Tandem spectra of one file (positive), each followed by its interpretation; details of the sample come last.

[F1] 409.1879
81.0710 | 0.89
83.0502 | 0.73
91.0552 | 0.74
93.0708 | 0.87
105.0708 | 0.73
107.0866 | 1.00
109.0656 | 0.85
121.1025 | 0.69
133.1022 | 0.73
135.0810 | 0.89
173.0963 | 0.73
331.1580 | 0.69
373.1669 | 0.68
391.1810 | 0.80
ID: Ion C21H29O8+, likely [M+H]+ of C21H28O8; structure open. Estimated probability 0.96. Eluted at 6.6 min.
Fragment ions: 81.0710: C6H9+; 83.0502: C5H7O+; 91.0552: C7H7+; 93.0708: C7H9+; 105.0708: C8H9+; 107.0866: C8H11+; 109.0656: C7H9O+; 173.0963: C12H13O+; 373.1669: C21H25O6+
Chance of each structure for C21H28O8 [M+H]+: COC1=CCC2CC3OC(=O)CC4(O)C(C)(O)C5OCOC5C(C2(C)C1=O)C34C: 9%; COC1=C(C)C2(O)CC(=O)OC3CC4C(C)C(O)C(O)C(=O)C4(C)C(C1=O)C32C (in silico): 5%; COC(C)=C1CC2(OC1=O)C1OC1C1(O)C3C(=O)OC(C3C(C)C)C(OC)C21C: 5%; none of these: 81%

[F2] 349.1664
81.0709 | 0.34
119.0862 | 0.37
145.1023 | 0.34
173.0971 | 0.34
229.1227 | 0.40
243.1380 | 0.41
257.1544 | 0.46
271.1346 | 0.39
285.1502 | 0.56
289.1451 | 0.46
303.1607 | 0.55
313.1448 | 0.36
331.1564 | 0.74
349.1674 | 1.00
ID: Composition C19H25O6+; not identified further. Estimated probability 1.00. Eluted at 6.6 min.
Fragment ions: 81.0709: C6H9+; 119.0862: C9H11+; 145.1023: C11H13+; 173.0971: C12H13O+; 229.1227: C15H17O2+; 243.1380: C16H19O2+; 257.1544: C17H21O2+; 271.1346: C17H19O3+; 285.1502: C18H21O3+; 289.1451: C17H21O4+; 303.1607: C18H23O4+; 313.1448: C19H21O4+; 331.1564: C19H23O5+; 349.1674: C19H25O6+ (precursor)

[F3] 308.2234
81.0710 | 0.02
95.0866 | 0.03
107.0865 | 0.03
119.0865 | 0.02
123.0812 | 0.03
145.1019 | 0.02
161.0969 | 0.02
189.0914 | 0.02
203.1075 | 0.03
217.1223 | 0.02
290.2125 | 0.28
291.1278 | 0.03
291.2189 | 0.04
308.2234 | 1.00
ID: Composition C18H30NO3+; not identified further. Estimated probability 0.99. Eluted at 6.6 min.
Fragment ions: 81.0710: C6H9+; 95.0866: C7H11+; 107.0865: C8H11+; 119.0865: C9H11+; 145.1019: C11H13+; 161.0969: C11H13O+; 290.2125: C18H28NO2+; 308.2234: C18H30NO3+ (precursor)

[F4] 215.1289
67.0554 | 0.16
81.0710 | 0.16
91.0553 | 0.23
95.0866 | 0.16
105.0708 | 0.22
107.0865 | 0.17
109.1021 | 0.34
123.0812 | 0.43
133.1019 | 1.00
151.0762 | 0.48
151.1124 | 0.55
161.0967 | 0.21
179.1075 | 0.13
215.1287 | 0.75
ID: Ion C11H19O4+, likely [M+H]+ of C11H18O4; structure open. Estimated probability 0.86. Eluted at 6.6 min.
Fragment ions: 67.0554: C5H7+; 81.0710: C6H9+; 91.0553: C7H7+; 95.0866: C7H11+; 105.0708: C8H9+; 107.0865: C8H11+; 109.1021: C8H13+; 151.0762: C9H11O2+; 151.1124: C10H15O+; 161.0967: C11H13O+; 179.1075: C11H15O2+; 215.1287: C11H19O4+ (precursor)

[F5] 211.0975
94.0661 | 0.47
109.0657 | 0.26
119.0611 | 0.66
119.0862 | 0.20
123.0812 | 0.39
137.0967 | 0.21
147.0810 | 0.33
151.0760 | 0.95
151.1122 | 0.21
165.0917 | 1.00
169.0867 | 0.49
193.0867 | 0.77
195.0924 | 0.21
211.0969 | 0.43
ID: Composition C11H15O4+; not identified further. Estimated probability 1.00. Eluted at 6.7 min.
Fragment ions: 109.0657: C7H9O+; 119.0862: C9H11+; 137.0967: C9H13O+; 147.0810: C10H11O+; 151.0760: C9H11O2+; 165.0917: C10H13O2+; 169.0867: C9H13O3+; 193.0867: C11H13O3+; 211.0969: C11H15O4+ (precursor)

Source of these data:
Source given for the study: environmental samples
Preparation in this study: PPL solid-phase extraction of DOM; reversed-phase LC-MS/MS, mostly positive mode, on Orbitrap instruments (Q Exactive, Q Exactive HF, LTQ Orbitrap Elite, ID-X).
Run details: method: laboratory 12; material: algae extract 45% in marine DOM; extract: PPL solid-phase extraction
Project: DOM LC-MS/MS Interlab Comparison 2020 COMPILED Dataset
